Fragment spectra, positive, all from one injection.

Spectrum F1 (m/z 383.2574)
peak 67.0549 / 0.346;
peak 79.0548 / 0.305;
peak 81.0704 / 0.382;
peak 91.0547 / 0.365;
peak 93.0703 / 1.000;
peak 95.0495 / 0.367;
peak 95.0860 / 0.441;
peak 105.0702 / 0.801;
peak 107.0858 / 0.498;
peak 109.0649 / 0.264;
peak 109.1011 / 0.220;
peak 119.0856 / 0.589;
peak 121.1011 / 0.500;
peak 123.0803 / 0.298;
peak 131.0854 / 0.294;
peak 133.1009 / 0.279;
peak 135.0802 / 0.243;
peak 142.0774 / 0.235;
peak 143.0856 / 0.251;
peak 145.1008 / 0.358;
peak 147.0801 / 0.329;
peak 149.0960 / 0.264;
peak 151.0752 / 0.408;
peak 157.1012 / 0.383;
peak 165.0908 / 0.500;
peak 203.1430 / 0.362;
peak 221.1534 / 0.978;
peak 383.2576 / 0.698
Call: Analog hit: 5-[2-(furan-3-yl)ethyl]-8-hydroxy-5,6,8a-trimethyl-3,4,4a,6,7,8-hexahydronaphthalene-1-carboxylic acid | CC1CC(O)C2(C)C(C(=O)O)=CCCC2C1(C)CCc1ccoc1 | [M+H-H2O]+ | delta +68.0626 | +C5H8. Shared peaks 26, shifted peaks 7. That gives C25H35O3+. The scaffold is a hypothesis. CE 27.5.
Fragment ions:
383.2576: precursor
203.1430: C14H19O+
157.1012: C12H13+
149.0960: C10H13O+
147.0801: C10H11O+
145.1008: C11H13+
143.0856: C11H11+
142.0774: C11H10+•
135.0802: C9H11O+
133.1009: C10H13+
131.0854: C10H11+
123.0803: C8H11O+
121.1011: C9H13+
119.0856: C9H11+
109.1011: C8H13+
109.0649: C7H9O+
107.0858: C8H11+
105.0702: C8H9+
95.0860: C7H11+
95.0495: C6H7O+
93.0703: C7H9+
91.0547: C7H7+
81.0704: C6H9+
79.0548: C6H7+
67.0549: C5H7+

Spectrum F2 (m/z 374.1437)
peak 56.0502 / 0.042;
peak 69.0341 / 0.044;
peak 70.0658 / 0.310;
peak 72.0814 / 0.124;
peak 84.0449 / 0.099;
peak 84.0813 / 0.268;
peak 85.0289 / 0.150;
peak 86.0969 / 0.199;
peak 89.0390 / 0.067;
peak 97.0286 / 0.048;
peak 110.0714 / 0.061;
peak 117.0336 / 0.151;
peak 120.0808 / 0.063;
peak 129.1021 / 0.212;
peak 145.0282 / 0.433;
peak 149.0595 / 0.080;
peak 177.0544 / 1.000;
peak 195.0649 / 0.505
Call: Ion formula C16H24NO9+; adduct and structure open. Likely class: Organooxygen compounds. CE 27.5.
Fragment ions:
195.0649: C10H11O4+
177.0544: C10H9O3+
149.0595: C9H9O2+
145.0282: C9H5O2+
117.0336: C8H5O+
97.0286: C5H5O2+
89.0390: C7H5+
85.0289: C4H5O2+
69.0341: C4H5O+

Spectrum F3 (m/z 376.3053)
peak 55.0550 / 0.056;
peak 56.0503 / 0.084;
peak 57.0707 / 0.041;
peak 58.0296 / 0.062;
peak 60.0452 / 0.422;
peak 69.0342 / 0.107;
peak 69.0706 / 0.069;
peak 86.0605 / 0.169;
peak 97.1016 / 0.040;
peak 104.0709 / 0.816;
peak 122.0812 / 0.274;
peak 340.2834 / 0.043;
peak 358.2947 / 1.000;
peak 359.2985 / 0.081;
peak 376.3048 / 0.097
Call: Ion C20H42NO5+, likely [M+H]+ of C20H41NO5; structure open. CE 27.5.
Fragment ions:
376.3048: precursor
358.2947: C20H40NO4+ (loss of H2O)
122.0812: C4H12NO3+
104.0709: C4H10NO2+
97.1016: C7H13+
86.0605: C4H8NO+
69.0706: C5H9+
69.0342: C4H5O+
60.0452: C2H6NO+
58.0296: C2H4NO+
57.0707: C4H9+
56.0503: C3H6N+
55.0550: C4H7+

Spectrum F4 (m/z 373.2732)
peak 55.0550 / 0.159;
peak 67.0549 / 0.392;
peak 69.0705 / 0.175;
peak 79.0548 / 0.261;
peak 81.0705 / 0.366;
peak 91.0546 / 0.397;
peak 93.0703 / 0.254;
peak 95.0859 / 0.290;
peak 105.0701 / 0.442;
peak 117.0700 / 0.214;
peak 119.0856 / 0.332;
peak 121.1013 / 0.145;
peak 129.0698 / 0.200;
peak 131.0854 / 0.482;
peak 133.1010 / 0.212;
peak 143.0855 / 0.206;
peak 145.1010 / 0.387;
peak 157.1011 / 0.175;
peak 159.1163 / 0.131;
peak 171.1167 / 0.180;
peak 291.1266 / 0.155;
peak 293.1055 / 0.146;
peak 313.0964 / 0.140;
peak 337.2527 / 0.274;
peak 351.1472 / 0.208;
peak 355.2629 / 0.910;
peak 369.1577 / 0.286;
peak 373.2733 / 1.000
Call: Ion formula C24H37O3+; adduct and structure open. CE 27.5.
Fragment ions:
373.2733: precursor
355.2629: C24H35O2+ (loss of H2O)
337.2527: C24H33O+ (loss of 2 H2O)
171.1167: C13H15+
159.1163: C12H15+
157.1011: C12H13+
145.1010: C11H13+
143.0855: C11H11+
133.1010: C10H13+
131.0854: C10H11+
129.0698: C10H9+
121.1013: C9H13+
119.0856: C9H11+
117.0700: C9H9+
105.0701: C8H9+
95.0859: C7H11+
93.0703: C7H9+
91.0546: C7H7+
81.0705: C6H9+
79.0548: C6H7+
69.0705: C5H9+
67.0549: C5H7+
55.0550: C4H7+

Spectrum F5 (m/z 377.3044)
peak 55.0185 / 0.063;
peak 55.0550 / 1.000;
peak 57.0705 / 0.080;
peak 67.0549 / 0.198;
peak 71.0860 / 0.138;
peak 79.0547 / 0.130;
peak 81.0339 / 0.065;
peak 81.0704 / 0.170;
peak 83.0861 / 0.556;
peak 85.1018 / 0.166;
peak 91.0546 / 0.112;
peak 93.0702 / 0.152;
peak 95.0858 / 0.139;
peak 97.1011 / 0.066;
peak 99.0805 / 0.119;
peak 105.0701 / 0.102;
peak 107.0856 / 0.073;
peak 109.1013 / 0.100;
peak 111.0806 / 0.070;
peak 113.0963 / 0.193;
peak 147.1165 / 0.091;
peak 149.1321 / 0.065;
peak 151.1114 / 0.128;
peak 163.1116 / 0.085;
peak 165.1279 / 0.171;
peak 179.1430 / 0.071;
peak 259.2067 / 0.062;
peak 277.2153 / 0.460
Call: Ion formula C24H41O3+; adduct and structure open. Likely class: Fatty Acyls. CE 27.5.
Fragment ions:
259.2067: C18H27O+
179.1430: C12H19O+
165.1279: C11H17O+
163.1116: C11H15O+
151.1114: C10H15O+
149.1321: C11H17+
147.1165: C11H15+
113.0963: C7H13O+
111.0806: C7H11O+
109.1013: C8H13+
107.0856: C8H11+
105.0701: C8H9+
99.0805: C6H11O+
97.1011: C7H13+
95.0858: C7H11+
93.0702: C7H9+
91.0546: C7H7+
85.1018: C6H13+
83.0861: C6H11+
81.0704: C6H9+
81.0339: C5H5O+
79.0547: C6H7+
71.0860: C5H11+
67.0549: C5H7+
57.0705: C4H9+
55.0550: C4H7+
55.0185: C3H3O+

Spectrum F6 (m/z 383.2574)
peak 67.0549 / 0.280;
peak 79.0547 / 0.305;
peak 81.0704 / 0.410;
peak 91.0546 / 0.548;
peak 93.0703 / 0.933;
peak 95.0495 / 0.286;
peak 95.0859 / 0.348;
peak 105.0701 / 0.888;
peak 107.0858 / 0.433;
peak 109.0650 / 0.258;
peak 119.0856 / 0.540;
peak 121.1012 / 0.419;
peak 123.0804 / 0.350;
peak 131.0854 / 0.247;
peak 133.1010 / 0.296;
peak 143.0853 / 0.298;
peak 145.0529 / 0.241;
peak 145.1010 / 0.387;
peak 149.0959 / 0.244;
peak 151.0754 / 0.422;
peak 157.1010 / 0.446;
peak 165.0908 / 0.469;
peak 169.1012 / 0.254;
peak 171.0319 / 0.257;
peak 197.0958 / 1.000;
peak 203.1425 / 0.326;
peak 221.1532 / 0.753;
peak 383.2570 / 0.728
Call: Ion C25H35O3+, likely [M+H]+ of C25H34O3; structure open. CE 27.5.
Ranked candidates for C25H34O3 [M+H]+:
5,6-epoxy-3-hydroxy-5,6-dihydro-12'-apo-beta-caroten-12'-al, CC(C=O)=CC=CC=C(C)C=CC=C(C)C=CC12OC1(C)CC(O)CC2(C)C, p=0.25
CC(C=O)=CC=CC=C(C)C=CC=C(C)C=C=C1C(C)(C)CC(O)CC1(C)O, p=0.04
CC(C=CC=C(C)C=CC1=C(C)C(=O)C(O)CC1(C)C)=CC=CC=C(C)CO (in silico), p=0.03
something else, p=0.68
Fragment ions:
383.2570: precursor
221.1532: C14H21O2+
203.1425: C14H19O+
197.0958: C14H13O+
169.1012: C13H13+
165.0908: C10H13O2+
157.1010: C12H13+
151.0754: C9H11O2+
149.0959: C10H13O+
145.1010: C11H13+
143.0853: C11H11+
133.1010: C10H13+
131.0854: C10H11+
123.0804: C8H11O+
121.1012: C9H13+
119.0856: C9H11+
109.0650: C7H9O+
107.0858: C8H11+
105.0701: C8H9+
95.0859: C7H11+
95.0495: C6H7O+
93.0703: C7H9+
91.0546: C7H7+
81.0704: C6H9+
79.0547: C6H7+
67.0549: C5H7+

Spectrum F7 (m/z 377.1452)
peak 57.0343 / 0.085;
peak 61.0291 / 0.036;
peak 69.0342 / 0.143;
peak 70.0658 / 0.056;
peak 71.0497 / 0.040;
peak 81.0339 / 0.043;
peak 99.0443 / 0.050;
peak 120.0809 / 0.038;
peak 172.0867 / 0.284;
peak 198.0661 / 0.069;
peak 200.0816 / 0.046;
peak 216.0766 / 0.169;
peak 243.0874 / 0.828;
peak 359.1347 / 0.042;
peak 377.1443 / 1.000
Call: C17H20N4O6, seen as [M+H]+. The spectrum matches Riboflavin, Cc1cc2nc3c(=O)[nH]c(=O)nc-3n(CC(O)C(O)C(O)CO)c2cc1C (MSI level 2). Belongs to Organoheterocyclic compounds / Pteridines and derivatives. CE 27.5.
Fragment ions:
377.1443: precursor
359.1347: C17H19N4O5+ (loss of H2O)
216.0766: C11H10N3O2+
200.0816: C11H10N3O+
198.0661: C11H8N3O+
172.0867: C10H10N3+
99.0443: C5H7O2+
81.0339: C5H5O+
71.0497: C4H7O+
69.0342: C4H5O+
61.0291: C2H5O2+
57.0343: C3H5O+

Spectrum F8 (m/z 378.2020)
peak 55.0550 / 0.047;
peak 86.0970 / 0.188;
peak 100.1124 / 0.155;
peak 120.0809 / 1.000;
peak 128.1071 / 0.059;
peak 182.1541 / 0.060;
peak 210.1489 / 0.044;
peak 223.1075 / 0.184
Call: Ion C19H28N3O5+, likely [M+H]+ of C19H27N3O5; structure open. Likely class: Polypeptides. CE 27.5.
Ranked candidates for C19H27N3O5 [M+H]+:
CC(=O)NC(CC(C)C)C(=O)NC(Cc1ccccc1)C(=O)NCC(=O)O, p=0.09
CCC(C)C(NC(C)=O)C(=O)NC(Cc1ccccc1)C(=O)NCC(=O)O (in silico), p=0.03
something else, p=0.88
Fragment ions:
223.1075: C11H15N2O3+
210.1489: C12H20NO2+
182.1541: C11H20NO+
128.1071: C7H14NO+
120.0809: C8H10N+
100.1124: C6H14N+
86.0970: C5H12N+
55.0550: C4H7+

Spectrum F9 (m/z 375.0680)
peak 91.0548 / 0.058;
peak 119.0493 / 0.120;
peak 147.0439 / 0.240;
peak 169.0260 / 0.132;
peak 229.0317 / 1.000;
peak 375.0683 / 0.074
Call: Ion C16H16NaO9+, likely [M+Na]+ of C16H16O9; structure open. CE 27.5.
Ranked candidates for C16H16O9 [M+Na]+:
COC(=O)C(CC(=O)O)C(OC(=O)C=Cc1ccc(O)cc1)C(=O)O (in silico), p=0.10
COC(=O)CC(C(=O)O)C(OC(=O)C=Cc1ccc(O)cc1)C(=O)O, p=0.09
something else, p=0.81
Fragment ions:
375.0683: precursor
229.0317: C7H10NaO7+
169.0260: C9H6NaO2+
147.0439: C9H7O2+
119.0493: C8H7O+
91.0548: C7H7+

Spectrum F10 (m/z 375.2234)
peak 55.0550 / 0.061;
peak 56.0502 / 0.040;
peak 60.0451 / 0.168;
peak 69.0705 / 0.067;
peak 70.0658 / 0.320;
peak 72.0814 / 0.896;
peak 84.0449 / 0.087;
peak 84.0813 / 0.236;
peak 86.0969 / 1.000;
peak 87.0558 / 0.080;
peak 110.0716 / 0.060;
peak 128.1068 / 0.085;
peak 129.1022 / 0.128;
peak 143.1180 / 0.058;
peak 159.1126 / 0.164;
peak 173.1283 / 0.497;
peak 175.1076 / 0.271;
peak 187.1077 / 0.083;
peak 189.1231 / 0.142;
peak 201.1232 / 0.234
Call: Ion C16H31N4O6+, likely [M+H]+ of C16H30N4O6; structure open. Likely class: Polypeptides. CE 27.5.
Fragment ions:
201.1232: C9H17N2O3+
189.1231: C8H17N2O3+
187.1077: C8H15N2O3+
175.1076: C7H15N2O3+
173.1283: C8H17N2O2+
159.1126: C7H15N2O2+
143.1180: C7H15N2O+
129.1022: C6H13N2O+
128.1068: C7H14NO+
110.0716: C5H8N3+
87.0558: C3H7N2O+
86.0969: C5H12N+
84.0813: C5H10N+
84.0449: C4H6NO+
72.0814: C4H10N+
70.0658: C4H8N+
69.0705: C5H9+
60.0451: C2H6NO+
56.0502: C3H6N+
55.0550: C4H7+

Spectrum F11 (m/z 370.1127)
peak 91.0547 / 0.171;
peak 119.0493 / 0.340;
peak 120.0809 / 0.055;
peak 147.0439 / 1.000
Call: Tentative composition C16H20NO9+. CE 27.5.
Fragment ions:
147.0439: C9H7O2+
119.0493: C8H7O+
91.0547: C7H7+

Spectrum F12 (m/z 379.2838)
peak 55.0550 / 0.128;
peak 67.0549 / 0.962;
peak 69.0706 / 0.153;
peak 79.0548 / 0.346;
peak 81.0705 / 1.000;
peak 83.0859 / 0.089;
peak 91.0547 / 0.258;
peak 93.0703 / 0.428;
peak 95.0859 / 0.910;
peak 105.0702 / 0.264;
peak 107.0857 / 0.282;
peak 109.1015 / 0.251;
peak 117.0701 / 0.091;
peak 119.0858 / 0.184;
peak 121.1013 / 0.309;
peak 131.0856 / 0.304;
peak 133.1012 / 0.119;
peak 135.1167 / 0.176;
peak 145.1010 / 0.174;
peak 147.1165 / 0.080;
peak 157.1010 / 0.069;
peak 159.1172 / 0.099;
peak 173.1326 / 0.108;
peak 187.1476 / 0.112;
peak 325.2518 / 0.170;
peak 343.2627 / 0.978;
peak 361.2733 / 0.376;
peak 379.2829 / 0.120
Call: Ion formula C23H39O4+; adduct and structure open. CE 27.5.
Fragment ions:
379.2829: precursor
361.2733: C23H37O3+ (loss of H2O)
343.2627: C23H35O2+ (loss of 2 H2O)
187.1476: C14H19+
173.1326: C13H17+
159.1172: C12H15+
157.1010: C12H13+
147.1165: C11H15+
145.1010: C11H13+
135.1167: C10H15+
133.1012: C10H13+
131.0856: C10H11+
121.1013: C9H13+
119.0858: C9H11+
117.0701: C9H9+
109.1015: C8H13+
107.0857: C8H11+
105.0702: C8H9+
95.0859: C7H11+
93.0703: C7H9+
91.0547: C7H7+
83.0859: C6H11+
81.0705: C6H9+
79.0548: C6H7+
69.0706: C5H9+
67.0549: C5H7+
55.0550: C4H7+

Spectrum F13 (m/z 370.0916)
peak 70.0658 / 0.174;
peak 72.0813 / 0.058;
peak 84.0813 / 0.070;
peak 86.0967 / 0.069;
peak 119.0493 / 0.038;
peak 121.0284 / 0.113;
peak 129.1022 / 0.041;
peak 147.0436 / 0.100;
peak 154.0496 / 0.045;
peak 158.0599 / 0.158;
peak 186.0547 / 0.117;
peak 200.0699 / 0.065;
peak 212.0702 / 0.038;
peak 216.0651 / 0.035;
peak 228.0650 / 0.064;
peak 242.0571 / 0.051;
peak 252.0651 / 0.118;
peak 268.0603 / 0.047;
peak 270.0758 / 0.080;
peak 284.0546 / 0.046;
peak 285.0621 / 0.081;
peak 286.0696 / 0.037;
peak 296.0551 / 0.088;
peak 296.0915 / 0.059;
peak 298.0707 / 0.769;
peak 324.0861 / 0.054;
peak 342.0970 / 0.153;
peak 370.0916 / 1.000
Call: Tentative composition C19H16NO7+. CE 27.5.
Fragment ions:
370.0916: precursor
342.0970: C18H16NO6+ (loss of CO)
324.0861: C18H14NO5+ (loss of CH2O2)
298.0707: C16H12NO5+ (loss of C3H4O2)
296.0915: C17H14NO4+ (loss of C2H2O3)
296.0551: C16H10NO5+ (loss of C3H6O2)
270.0758: C15H12NO4+
268.0603: C15H10NO4+
252.0651: C15H10NO3+
228.0650: C13H10NO3+
216.0651: C12H10NO3+
212.0702: C13H10NO2+
200.0699: C12H10NO2+
186.0547: C11H8NO2+
158.0599: C10H8NO+
154.0496: C7H8NO3+
147.0436: C9H7O2+
121.0284: C7H5O2+
119.0493: C8H7O+
70.0658: C4H8N+

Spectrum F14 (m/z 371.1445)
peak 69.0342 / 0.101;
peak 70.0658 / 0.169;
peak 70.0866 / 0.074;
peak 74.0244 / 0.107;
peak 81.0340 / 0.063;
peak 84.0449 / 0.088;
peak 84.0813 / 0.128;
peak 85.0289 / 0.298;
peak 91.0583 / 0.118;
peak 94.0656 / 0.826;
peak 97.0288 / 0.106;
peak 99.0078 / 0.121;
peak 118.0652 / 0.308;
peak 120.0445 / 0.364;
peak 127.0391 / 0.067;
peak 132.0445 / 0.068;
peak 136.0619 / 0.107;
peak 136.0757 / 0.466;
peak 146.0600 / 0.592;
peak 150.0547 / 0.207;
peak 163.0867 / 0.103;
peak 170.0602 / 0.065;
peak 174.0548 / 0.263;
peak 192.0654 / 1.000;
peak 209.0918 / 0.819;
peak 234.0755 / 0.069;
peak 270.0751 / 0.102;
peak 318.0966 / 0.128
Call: Ion C16H23N2O8+, likely [M+H]+ of C16H22N2O8; structure open. Likely class: Organooxygen compounds. CE 27.5.
Ranked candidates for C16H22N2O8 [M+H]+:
NC(CC(=O)c1ccccc1NC1OC(CO)C(O)C(O)C1O)C(=O)O, p=0.45
something else, p=0.55
Fragment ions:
318.0966: C16H16NO6+ (loss of 2 H2O + NH3)
234.0755: C12H12NO4+
209.0918: C10H13N2O3+
192.0654: C10H10NO3+
174.0548: C10H8NO2+
170.0602: C11H8NO+
163.0867: C9H11N2O+
150.0547: C8H8NO2+
146.0600: C9H8NO+
136.0757: C8H10NO+
132.0445: C8H6NO+
127.0391: C6H7O3+
120.0445: C7H6NO+
118.0652: C8H8N+
99.0078: C4H3O3+
97.0288: C5H5O2+
94.0656: C6H8N+
85.0289: C4H5O2+
84.0813: C5H10N+
84.0449: C4H6NO+
81.0340: C5H5O+
74.0244: C2H4NO2+
70.0658: C4H8N+
69.0342: C4H5O+

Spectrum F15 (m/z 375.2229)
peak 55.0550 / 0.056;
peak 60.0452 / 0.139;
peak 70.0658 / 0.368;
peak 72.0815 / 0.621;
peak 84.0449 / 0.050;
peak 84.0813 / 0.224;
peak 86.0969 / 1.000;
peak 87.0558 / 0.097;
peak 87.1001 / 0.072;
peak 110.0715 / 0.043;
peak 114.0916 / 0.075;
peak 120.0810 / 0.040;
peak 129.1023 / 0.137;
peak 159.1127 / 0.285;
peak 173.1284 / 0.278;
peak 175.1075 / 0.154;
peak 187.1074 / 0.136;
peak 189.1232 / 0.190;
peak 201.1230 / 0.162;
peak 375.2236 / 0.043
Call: Ion C16H31N4O6+, likely [M+H]+ of C16H30N4O6; structure open. Likely class: Polypeptides. CE 27.5.
Fragment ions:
375.2236: precursor
201.1230: C9H17N2O3+
189.1232: C8H17N2O3+
187.1074: C8H15N2O3+
175.1075: C7H15N2O3+
173.1284: C8H17N2O2+
159.1127: C7H15N2O2+
129.1023: C6H13N2O+
120.0810: C8H10N+
114.0916: C6H12NO+
110.0715: C5H8N3+
87.0558: C3H7N2O+
86.0969: C5H12N+
84.0813: C5H10N+
84.0449: C4H6NO+
72.0815: C4H10N+
70.0658: C4H8N+
60.0452: C2H6NO+
55.0550: C4H7+

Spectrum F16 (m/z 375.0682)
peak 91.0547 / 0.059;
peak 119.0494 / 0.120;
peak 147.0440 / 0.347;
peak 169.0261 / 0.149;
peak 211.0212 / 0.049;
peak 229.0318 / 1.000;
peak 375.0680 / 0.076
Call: Ion C16H16NaO9+, likely [M+Na]+ of C16H16O9; structure open. CE 27.5.
Ranked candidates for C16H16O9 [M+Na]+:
COC(=O)C(CC(=O)O)C(OC(=O)C=Cc1ccc(O)cc1)C(=O)O (in silico), p=0.10
COC(=O)CC(C(=O)O)C(OC(=O)C=Cc1ccc(O)cc1)C(=O)O, p=0.09
something else, p=0.81
Fragment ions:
375.0680: precursor
229.0318: C7H10NaO7+
211.0212: C7H8NaO6+
169.0261: C9H6NaO2+
147.0440: C9H7O2+
119.0494: C8H7O+
91.0547: C7H7+

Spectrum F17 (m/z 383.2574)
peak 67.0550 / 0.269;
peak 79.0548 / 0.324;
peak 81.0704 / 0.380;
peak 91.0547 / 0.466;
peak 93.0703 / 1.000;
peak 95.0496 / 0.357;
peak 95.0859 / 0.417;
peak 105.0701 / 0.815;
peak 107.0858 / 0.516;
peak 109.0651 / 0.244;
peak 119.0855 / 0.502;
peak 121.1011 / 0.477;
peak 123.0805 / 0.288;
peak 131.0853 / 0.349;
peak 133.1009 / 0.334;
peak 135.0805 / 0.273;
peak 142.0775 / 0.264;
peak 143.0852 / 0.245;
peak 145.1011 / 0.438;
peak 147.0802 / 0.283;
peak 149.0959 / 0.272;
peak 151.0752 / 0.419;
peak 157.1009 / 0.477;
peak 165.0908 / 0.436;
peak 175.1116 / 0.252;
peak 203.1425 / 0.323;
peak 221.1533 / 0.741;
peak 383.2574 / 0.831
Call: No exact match. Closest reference: 5-[2-(furan-3-yl)ethyl]-8-hydroxy-5,6,8a-trimethyl-3,4,4a,6,7,8-hexahydronaphthalene-1-carboxylic acid, CC1CC(O)C2(C)C(C(=O)O)=CCCC2C1(C)CCc1ccoc1 ([M+H-H2O]+ 315.1955), shifted by +68.0626 (+C5H8). (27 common, 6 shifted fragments) Ion formula C25H35O3+. The formula is firmer than the structure. CE 27.5.
Fragment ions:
383.2574: precursor
203.1425: C14H19O+
175.1116: C12H15O+
157.1009: C12H13+
149.0959: C10H13O+
147.0802: C10H11O+
145.1011: C11H13+
143.0852: C11H11+
142.0775: C11H10+•
135.0805: C9H11O+
133.1009: C10H13+
131.0853: C10H11+
123.0805: C8H11O+
121.1011: C9H13+
119.0855: C9H11+
109.0651: C7H9O+
107.0858: C8H11+
105.0701: C8H9+
95.0859: C7H11+
95.0496: C6H7O+
93.0703: C7H9+
91.0547: C7H7+
81.0704: C6H9+
79.0548: C6H7+
67.0550: C5H7+

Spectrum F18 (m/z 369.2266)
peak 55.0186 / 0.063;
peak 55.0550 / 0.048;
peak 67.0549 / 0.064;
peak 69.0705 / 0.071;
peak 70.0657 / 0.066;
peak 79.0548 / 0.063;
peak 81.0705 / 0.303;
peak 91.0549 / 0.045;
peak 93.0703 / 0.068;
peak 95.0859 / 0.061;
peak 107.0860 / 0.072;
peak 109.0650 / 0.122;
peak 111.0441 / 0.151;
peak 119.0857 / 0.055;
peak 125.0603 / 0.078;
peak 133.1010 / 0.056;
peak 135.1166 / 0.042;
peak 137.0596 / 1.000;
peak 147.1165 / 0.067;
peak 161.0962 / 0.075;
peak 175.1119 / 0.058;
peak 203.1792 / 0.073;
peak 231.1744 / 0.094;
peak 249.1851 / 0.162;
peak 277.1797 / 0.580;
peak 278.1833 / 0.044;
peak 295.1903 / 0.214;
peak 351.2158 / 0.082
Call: Ion formula C20H33O6+; adduct and structure open. CE 27.5.
Fragment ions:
351.2158: C20H31O5+ (loss of H2O)
295.1903: C17H27O4+ (loss of C3H6O2)
277.1797: C17H25O3+ (loss of C3H8O3)
249.1851: C16H25O2+
231.1744: C16H23O+
203.1792: C15H23+
175.1119: C12H15O+
161.0962: C11H13O+
147.1165: C11H15+
137.0596: C8H9O2+
135.1166: C10H15+
133.1010: C10H13+
125.0603: C7H9O2+
119.0857: C9H11+
111.0441: C6H7O2+
109.0650: C7H9O+
107.0860: C8H11+
95.0859: C7H11+
93.0703: C7H9+
91.0549: C7H7+
81.0705: C6H9+
79.0548: C6H7+
69.0705: C5H9+
67.0549: C5H7+
55.0550: C4H7+
55.0186: C3H3O+

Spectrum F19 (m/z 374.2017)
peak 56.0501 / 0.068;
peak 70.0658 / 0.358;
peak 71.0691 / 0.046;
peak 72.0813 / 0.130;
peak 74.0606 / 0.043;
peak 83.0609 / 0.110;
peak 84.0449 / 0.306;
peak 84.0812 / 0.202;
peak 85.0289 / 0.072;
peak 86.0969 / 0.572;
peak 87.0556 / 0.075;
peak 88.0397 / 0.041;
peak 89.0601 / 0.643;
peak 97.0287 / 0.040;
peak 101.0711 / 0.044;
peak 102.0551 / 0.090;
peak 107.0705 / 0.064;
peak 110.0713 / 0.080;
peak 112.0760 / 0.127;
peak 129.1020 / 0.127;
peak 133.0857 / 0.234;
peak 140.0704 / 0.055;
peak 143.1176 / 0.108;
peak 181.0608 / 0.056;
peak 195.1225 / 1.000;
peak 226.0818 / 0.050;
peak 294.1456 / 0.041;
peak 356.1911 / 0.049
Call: Ion formula C14H32NO10+; adduct and structure open. Likely class: Organooxygen compounds. CE 27.5.
Fragment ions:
356.1911: C14H30NO9+ (loss of H2O)
195.1225: C8H19O5+
133.0857: C6H13O3+
107.0705: C4H11O3+
97.0287: C5H5O2+
89.0601: C4H9O2+
85.0289: C4H5O2+

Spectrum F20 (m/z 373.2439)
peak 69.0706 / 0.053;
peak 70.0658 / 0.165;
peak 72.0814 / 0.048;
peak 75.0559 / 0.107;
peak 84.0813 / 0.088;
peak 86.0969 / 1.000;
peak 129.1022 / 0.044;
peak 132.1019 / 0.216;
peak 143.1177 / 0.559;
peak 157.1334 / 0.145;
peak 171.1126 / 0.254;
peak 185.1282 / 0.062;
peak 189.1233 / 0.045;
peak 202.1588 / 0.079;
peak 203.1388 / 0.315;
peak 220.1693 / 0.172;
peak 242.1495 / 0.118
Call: Ion C17H33N4O5+, likely [M+H]+ of C17H32N4O5; structure open. CE 27.5.
Fragment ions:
242.1495: C11H20N3O3+
220.1693: C14H22NO+
203.1388: C9H19N2O3+
202.1588: C14H20N+
189.1233: C8H17N2O3+
185.1282: C9H17N2O2+
171.1126: C8H15N2O2+
157.1334: C8H17N2O+
143.1177: C7H15N2O+
132.1019: C6H14NO2+
129.1022: C6H13N2O+
86.0969: C5H12N+
84.0813: C5H10N+
75.0559: C2H7N2O+
72.0814: C4H10N+
70.0658: C4H8N+
69.0706: C5H9+

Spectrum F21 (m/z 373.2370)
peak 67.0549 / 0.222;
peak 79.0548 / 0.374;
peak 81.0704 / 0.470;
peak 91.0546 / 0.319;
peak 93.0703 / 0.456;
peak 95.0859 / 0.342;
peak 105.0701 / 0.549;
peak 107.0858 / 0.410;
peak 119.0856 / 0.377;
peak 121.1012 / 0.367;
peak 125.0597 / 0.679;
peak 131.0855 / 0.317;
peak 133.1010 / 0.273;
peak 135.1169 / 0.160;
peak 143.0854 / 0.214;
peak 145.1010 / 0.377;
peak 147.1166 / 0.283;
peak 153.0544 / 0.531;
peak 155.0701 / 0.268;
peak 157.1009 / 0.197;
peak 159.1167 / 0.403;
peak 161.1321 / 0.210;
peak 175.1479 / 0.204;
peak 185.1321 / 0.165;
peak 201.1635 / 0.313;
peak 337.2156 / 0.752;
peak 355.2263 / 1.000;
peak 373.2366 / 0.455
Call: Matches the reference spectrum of Gitoxigenin. Formula C23H34O5, ion [M+H-H2O]+, structure CC12CCC(O)CC1CCC1C2CCC2(C)C(C3=CC(=O)OC3)C(O)CC12O. Class: Lipids and lipid-like molecules / Steroids and steroid derivatives. CE 27.5.
Fragment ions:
373.2366: precursor
355.2263: C23H31O3+ (loss of H2O)
337.2156: C23H29O2+ (loss of 2 H2O)
185.1321: C14H17+
161.1321: C12H17+
159.1167: C12H15+
157.1009: C12H13+
147.1166: C11H15+
145.1010: C11H13+
143.0854: C11H11+
135.1169: C10H15+
133.1010: C10H13+
131.0855: C10H11+
121.1012: C9H13+
119.0856: C9H11+
107.0858: C8H11+
105.0701: C8H9+
95.0859: C7H11+
93.0703: C7H9+
91.0546: C7H7+
81.0704: C6H9+
79.0548: C6H7+
67.0549: C5H7+

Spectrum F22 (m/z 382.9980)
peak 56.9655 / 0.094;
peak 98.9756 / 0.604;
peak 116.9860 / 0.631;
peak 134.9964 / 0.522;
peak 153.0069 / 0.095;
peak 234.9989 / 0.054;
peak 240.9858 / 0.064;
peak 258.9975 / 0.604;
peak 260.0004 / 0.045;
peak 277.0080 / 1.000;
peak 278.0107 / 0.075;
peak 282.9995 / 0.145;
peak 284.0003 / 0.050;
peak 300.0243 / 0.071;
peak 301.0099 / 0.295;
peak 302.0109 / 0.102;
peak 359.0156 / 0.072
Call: Unassigned. CE 27.5.

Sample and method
Species named by the depositors: Polygonatum cyrtonema
MS platform: Q Exactive
Study: Reference metabolome of Polygonatum cyrtonema, several tissues, redundant spectra removed
